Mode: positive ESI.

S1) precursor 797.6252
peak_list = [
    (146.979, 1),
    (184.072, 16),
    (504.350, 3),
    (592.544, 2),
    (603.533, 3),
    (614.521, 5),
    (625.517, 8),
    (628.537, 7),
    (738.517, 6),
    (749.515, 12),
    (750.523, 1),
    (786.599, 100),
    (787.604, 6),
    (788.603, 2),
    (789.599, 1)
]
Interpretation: No annotation. Observed at 6.8 min.

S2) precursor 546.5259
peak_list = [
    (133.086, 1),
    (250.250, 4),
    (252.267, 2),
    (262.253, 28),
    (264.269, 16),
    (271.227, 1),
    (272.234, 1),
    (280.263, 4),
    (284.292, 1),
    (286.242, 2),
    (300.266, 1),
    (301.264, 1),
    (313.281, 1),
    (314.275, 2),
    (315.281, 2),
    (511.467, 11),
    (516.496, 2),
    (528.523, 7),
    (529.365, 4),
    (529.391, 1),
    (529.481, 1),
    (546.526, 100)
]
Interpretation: Level 3: Cer 36:2;O2 | C36H69NO3 | [M+H-H2O]+. Sum composition; the individual chains are not resolved. Observed at 7.0 min.
Peak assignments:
- 252.267 C17H34N+
- 262.253 C18H32N+
- 264.269 C18H34N+
- 280.263 C18H34NO+
- 546.526 C36H68NO2+ precursor

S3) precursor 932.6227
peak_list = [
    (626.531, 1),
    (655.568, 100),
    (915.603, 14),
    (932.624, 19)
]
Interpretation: Ion formula C49H91NO13P+; adduct and structure open. Likely class: Glycerophospholipids. Observed at 6.4 min.

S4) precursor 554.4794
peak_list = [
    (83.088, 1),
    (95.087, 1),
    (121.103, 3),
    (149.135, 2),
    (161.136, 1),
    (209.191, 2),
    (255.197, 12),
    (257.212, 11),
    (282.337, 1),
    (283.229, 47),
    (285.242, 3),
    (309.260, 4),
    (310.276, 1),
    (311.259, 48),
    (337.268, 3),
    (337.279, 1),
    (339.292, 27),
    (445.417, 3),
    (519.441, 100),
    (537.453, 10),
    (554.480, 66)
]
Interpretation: Ion formula C33H64NO5+; adduct and structure open. Likely class: Glycerolipids. Observed at 6.4 min.
Peak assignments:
- 255.197 C15H27O3+
- 257.212 C15H29O3+
- 283.229 C20H29N+•
- 311.259 C19H35O3+
- 519.441 C33H59O4+ loss of H2O + NH3
- 537.453 C33H61O5+ loss of NH3
- 554.480 C33H64NO5+ precursor

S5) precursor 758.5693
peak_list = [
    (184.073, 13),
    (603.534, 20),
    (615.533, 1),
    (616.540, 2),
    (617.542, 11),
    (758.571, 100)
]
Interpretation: Ion formula C42H81NO8P+; adduct and structure open. Likely class: Glycerophospholipids. Observed at 7.0 min.
Peak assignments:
- 184.073 C5H15NO4P+
- 603.534 C39H71O4+
- 615.533 C40H71O4+
- 616.540 C36H75NO4P+
- 758.571 C42H81NO8P+ precursor

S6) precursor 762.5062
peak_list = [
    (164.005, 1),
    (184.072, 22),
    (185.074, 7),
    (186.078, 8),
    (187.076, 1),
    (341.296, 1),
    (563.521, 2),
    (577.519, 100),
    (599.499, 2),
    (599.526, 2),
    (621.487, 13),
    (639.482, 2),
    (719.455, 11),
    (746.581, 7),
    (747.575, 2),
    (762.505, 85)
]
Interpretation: Ion formula C41H74NNaO8P+; adduct and structure open. Likely class: Glycerophospholipids. Another ion of the same compound would help confirm this. Observed at 6.4 min.
Peak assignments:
- 184.072 C9H12O4+•
- 762.505 C41H74NNaO8P+ precursor

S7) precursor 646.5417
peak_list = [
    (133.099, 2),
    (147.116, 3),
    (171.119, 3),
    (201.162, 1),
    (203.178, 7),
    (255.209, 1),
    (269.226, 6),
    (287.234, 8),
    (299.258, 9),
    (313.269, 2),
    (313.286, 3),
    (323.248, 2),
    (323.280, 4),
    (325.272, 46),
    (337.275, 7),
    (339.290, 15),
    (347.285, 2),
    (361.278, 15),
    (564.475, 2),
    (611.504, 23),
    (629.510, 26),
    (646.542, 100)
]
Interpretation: Fragments are those of a diacylglycerol. Mass fits DG 37:5, C40H68O5, as [M+NH4]+. Only the total of carbons and double bonds is known. Observed at 7.3 min.
Peak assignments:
- 147.116 C11H15+
- 203.178 C15H23+
- 269.226 C20H29+
- 299.258 C18H35O3+
- 325.272 C20H37O3+
- 337.275 C21H37O3+
- 339.290 C21H39O3+
- 611.504 C40H67O4+ loss of H2O + NH3
- 629.510 C40H69O5+ loss of NH3
- 646.542 C40H72NO5+ precursor

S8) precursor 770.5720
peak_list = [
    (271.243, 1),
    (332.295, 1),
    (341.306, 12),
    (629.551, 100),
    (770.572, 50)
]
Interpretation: Ion formula C43H81NO8P+; adduct and structure open. Likely class: Glycerophospholipids. Observed at 7.4 min.
Peak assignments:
- 341.306 C21H41O3+
- 629.551 C41H73O4+
- 770.572 C43H81NO8P+ precursor

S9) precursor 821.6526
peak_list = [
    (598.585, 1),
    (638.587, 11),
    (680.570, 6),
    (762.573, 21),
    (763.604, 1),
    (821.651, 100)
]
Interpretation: Likely formula C46H91N2O6P ([M+Na]+, ion C46H91N2NaO6P+). Likely class: Sphingolipids. Observed at 7.4 min.
Peak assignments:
- 762.573 C43H82NNaO6P+ loss of C3H9N
- 763.604 C43H85N2NaO5P+ loss of C3H6O
- 821.651 C46H91N2NaO6P+ precursor

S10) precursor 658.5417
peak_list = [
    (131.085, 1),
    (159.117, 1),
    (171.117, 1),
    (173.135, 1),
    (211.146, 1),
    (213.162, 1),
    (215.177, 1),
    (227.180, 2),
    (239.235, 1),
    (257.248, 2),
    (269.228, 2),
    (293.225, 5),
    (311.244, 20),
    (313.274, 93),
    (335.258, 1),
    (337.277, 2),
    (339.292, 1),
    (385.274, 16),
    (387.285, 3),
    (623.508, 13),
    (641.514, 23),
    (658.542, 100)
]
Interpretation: Ion formula C41H72NO5+; adduct and structure open. Likely class: Glycerolipids. Observed at 7.4 min.
Peak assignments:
- 293.225 C22H29+
- 313.274 C19H37O3+
- 385.274 C25H37O3+
- 641.514 C41H69O5+ loss of NH3
- 658.542 C41H72NO5+ precursor

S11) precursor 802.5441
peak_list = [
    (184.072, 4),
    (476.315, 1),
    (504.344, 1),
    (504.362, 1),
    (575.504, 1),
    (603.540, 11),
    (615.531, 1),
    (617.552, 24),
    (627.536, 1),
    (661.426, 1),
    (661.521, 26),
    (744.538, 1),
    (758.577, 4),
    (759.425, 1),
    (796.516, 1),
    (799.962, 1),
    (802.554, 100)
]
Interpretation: Level 4: C46H77NO8P+. Observed at 6.3 min.
Peak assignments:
- 184.072 C5H15NO4P+
- 661.521 C44H69O4+

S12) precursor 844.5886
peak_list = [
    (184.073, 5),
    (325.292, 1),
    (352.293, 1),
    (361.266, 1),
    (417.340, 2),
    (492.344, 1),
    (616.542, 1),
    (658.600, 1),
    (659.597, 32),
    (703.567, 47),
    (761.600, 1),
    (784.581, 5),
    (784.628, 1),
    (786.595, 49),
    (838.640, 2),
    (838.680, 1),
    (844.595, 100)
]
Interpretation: The ion is best explained as C49H83NO8P+. Observed at 7.1 min.
Peak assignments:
- 184.073 C5H15NO4P+
- 659.597 C43H79O4+
- 703.567 C47H75O4+

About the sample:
Source: Homo sapiens
Study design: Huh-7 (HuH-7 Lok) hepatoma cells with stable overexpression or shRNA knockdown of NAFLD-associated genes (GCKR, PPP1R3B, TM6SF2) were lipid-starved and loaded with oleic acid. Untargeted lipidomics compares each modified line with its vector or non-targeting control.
Medium: delipidated serum DMEM
Genotype: non-targeting shRNA control
Time: 24 h
Material: cultured hepatoma cells
Strain: HuH-7 Lok
Method: positive mode QTOF lipidomics
Treatment: oleic acid 200 uM
Study: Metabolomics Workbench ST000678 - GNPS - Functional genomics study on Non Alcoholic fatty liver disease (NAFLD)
